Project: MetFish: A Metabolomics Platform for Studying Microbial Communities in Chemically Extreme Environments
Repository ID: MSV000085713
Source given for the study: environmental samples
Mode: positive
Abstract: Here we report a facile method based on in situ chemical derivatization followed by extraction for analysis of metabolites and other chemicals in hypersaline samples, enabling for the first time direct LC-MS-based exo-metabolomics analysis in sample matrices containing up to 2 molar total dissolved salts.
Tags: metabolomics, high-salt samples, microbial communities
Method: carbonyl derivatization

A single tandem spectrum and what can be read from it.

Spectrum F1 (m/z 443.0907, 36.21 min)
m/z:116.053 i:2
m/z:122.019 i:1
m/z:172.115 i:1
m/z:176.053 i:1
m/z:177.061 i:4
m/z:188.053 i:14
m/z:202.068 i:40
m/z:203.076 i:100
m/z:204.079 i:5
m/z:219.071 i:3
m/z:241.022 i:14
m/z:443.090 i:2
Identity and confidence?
No annotation.
